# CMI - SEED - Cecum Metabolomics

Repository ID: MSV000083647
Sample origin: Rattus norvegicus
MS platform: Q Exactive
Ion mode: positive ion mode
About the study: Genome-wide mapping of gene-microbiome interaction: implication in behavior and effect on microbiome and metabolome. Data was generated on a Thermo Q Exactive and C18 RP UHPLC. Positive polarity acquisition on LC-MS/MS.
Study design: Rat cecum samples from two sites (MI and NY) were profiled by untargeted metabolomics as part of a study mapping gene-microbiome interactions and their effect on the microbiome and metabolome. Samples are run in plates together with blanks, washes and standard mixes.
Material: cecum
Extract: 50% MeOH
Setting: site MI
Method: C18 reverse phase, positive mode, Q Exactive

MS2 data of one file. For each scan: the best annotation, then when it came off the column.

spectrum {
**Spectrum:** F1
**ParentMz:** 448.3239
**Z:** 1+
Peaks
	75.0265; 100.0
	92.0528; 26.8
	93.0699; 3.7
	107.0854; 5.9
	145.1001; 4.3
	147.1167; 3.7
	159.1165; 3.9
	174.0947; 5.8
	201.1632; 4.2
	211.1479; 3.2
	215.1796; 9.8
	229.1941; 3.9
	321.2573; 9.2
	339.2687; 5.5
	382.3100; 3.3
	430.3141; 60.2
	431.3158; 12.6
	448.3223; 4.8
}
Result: Tentative composition C27H46NO2S+. Observed at 5.9 min.
Annotated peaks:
- 75.0265 C3H7S+
- 92.0528 C3H10NS+
- 107.0854 C8H11+
- 145.1001 C11H13+
- 174.0947 C8H16NOS+
- 201.1632 C15H21+
- 215.1796 C16H23+
- 321.2573 C24H33+
- 339.2687 C24H35O+
- 430.3141 C27H44NOS+ (loss of H2O)
- 448.3223 precursor

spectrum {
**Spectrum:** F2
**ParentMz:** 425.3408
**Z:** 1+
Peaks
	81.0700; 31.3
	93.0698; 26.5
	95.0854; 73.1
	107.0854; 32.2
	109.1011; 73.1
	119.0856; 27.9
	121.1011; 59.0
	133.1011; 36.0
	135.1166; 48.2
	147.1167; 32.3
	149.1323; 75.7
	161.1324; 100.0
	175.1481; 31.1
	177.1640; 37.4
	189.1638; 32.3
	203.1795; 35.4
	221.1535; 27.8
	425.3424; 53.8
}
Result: Composition C29H45O2+; not identified further. Observed at 7.0 min.
Annotated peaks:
- 81.0700 C6H9+
- 93.0698 C7H9+
- 95.0854 C7H11+
- 107.0854 C8H11+
- 109.1011 C8H13+
- 119.0856 C9H11+
- 121.1011 C9H13+
- 133.1011 C10H13+
- 135.1166 C10H15+
- 147.1167 C11H15+
- 149.1323 C11H17+
- 161.1324 C12H17+
- 175.1481 C13H19+
- 177.1640 C13H21+
- 189.1638 C14H21+
- 203.1795 C15H23+
- 221.1535 C14H21O2+
- 425.3424 precursor

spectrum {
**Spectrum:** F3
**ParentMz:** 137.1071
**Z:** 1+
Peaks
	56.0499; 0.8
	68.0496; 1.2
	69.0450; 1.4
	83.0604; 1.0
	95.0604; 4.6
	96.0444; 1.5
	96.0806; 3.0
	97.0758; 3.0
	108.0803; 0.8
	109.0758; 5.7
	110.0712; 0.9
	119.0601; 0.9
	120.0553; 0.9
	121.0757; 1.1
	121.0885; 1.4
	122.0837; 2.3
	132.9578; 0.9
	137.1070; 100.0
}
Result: Composition C8H13N2+; not identified further. Class: Diazines. Observed at 11.8 min.
Annotated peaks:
- 56.0499 C3H6N+ (loss of C5H7N)
- 68.0496 C4H6N+ (loss of C4H7N)
- 69.0450 C3H5N2+ (loss of C5H8)
- 83.0604 C4H7N2+ (loss of C4H6)
- 95.0604 C5H7N2+ (loss of C3H6)
- 96.0806 C6H10N+ (loss of C2H3N)
- 97.0758 C5H9N2+ (loss of C3H4)
- 108.0803 C7H10N+ (loss of CH3N)
- 109.0758 C6H9N2+ (loss of C2H4)
- 121.0757 C7H9N2+ (loss of CH4)
- 121.0885 C8H11N+•
- 122.0837 C7H10N2+•
- 137.1070 precursor

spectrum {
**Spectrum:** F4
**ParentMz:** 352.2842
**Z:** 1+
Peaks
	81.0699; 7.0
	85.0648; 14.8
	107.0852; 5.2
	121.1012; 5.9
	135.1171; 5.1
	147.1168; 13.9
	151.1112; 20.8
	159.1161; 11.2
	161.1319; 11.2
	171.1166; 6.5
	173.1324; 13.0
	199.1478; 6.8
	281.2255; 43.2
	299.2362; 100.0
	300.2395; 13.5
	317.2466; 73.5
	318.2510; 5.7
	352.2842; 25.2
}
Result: Composition C21H38NO3+; not identified further. Class: Steroids and steroid derivatives. Observed at 5.3 min.
Chance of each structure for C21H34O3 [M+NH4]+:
- CC(=O)C1CCC2C3CC(O)C4CC(O)CCC4(C)C3CCC12C (0.43)
- 5alpha-pregnan-3alpha,11beta-diol-20-one, CC(=O)C1CCC2C3CCC4CC(O)CCC4(C)C3C(O)CC12C (0.23)
- 3alpha,12alpha-Dihydroxy-5beta-pregnan-20-one, CC(=O)C1CCC2C3CCC4CC(O)CCC4(C)C3CC(O)C12C (0.05)
- 3beta,14beta-dihydroxy-5beta-pregnane-20-one, CC(=O)C1CCC2(O)C3CCC4CC(O)CCC4(C)C3CCC12C (0.03)
- CC(=O)C1CCC2C3C(O)CC4CC(O)CCC4(C)C3CCC12C (0.03)
- none of these (0.23)
Annotated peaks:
- 81.0699 C6H9+
- 85.0648 C5H9O+
- 107.0852 C8H11+
- 121.1012 C9H13+
- 135.1171 C10H15+
- 147.1168 C11H15+
- 151.1112 C10H15O+
- 159.1161 C12H15+
- 161.1319 C12H17+
- 171.1166 C13H15+
- 173.1324 C13H17+
- 281.2255 C21H29+ (loss of H9NO3)
- 299.2362 C21H31O+ (loss of 2 H2O + NH3)
- 317.2466 C21H33O2+ (loss of H2O + NH3)
- 352.2842 precursor

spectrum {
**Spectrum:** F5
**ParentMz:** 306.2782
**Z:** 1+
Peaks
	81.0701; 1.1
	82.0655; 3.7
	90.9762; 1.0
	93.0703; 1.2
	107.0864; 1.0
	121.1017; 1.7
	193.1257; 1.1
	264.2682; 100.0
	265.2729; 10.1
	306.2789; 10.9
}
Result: Tentative composition C20H36NO+. Observed at 6.8 min.
Annotated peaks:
- 264.2682 C18H34N+ (loss of C2H2O)
- 306.2789 precursor

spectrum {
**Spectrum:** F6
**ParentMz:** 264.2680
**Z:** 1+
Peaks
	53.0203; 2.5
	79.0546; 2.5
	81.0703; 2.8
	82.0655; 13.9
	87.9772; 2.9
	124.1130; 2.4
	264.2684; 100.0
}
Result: Composition C18H34N+; not identified further. Observed at 6.8 min.
Annotated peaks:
- 79.0546 C6H7+
- 81.0703 C6H9+
- 82.0655 C5H8N+
- 264.2684 precursor

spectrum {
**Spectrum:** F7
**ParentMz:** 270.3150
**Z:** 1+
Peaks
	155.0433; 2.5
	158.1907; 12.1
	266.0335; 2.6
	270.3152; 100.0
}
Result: Composition C18H40N+; not identified further. Class: Organonitrogen compounds. Observed at 6.1 min.
Annotated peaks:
- 158.1907 C10H24N+
- 270.3152 precursor

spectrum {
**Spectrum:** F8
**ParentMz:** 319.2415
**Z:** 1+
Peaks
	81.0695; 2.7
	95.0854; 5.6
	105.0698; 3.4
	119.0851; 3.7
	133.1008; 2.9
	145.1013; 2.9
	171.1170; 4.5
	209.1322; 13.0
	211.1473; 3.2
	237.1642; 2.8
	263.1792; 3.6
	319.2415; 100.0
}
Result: Composition C24H31+; not identified further. Observed at 5.4 min.
Annotated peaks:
- 81.0695 C6H9+
- 95.0854 C7H11+
- 105.0698 C8H9+
- 119.0851 C9H11+
- 133.1008 C10H13+
- 145.1013 C11H13+
- 171.1170 C13H15+
- 209.1322 C16H17+
- 211.1473 C16H19+
- 237.1642 C18H21+ (loss of C6H10)
- 263.1792 C20H23+ (loss of C4H8)
- 319.2415 precursor

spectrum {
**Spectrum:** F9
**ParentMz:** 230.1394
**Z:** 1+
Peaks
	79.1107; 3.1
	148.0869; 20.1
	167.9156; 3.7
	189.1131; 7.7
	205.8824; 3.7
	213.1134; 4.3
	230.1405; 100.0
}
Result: Composition C12H16N5+; not identified further. Observed at 11.8 min.
Annotated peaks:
- 148.0869 C8H10N3+ (loss of C4H6N2)
- 189.1131 C10H13N4+ (loss of C2H3N)
- 213.1134 C12H13N4+ (loss of NH3)
- 230.1405 precursor

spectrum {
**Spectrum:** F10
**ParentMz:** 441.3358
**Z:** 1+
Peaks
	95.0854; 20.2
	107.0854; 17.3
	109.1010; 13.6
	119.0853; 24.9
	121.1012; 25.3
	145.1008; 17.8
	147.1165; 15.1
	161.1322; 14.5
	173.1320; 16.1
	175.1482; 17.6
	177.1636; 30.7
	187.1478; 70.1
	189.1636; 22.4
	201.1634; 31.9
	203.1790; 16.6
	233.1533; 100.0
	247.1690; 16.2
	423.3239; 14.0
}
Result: Level 3: related to the [M+H]+ ion of 3-Hydroxy-11-ursen-28,13-olide, CC1CCC23CCC4(C)C5(C)CCC6C(C)(C)C(O)CCC6(C)C5C=CC4(OC2=O)C3C1C, with -CH2 (-14.0157 Da). So [M+H]+ of C29H44O3. The scaffold is a hypothesis. Observed at 5.8 min.
Annotated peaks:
- 95.0854 C7H11+
- 107.0854 C8H11+
- 109.1010 C8H13+
- 119.0853 C9H11+
- 121.1012 C9H13+
- 145.1008 C11H13+
- 147.1165 C11H15+
- 161.1322 C12H17+
- 173.1320 C13H17+
- 175.1482 C13H19+
- 177.1636 C13H21+
- 187.1478 C14H19+
- 189.1636 C14H21+
- 201.1634 C15H21+
- 203.1790 C15H23+
- 233.1533 C15H21O2+
- 247.1690 C16H23O2+
- 423.3239 C29H43O2+ (loss of H2O)

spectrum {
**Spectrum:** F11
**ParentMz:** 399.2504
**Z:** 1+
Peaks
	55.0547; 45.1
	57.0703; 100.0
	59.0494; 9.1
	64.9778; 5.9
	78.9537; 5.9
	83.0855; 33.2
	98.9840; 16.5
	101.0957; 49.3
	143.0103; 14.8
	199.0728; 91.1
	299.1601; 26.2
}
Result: Composition C18H40O7P+; not identified further. Observed at 6.5 min.
Annotated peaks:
- 55.0547 C4H7+
- 57.0703 C4H9+
- 59.0494 C3H7O+
- 83.0855 C6H11+
- 98.9840 H4O4P+
- 101.0957 C6H13O+
- 143.0103 C2H8O5P+
- 199.0728 C6H16O5P+
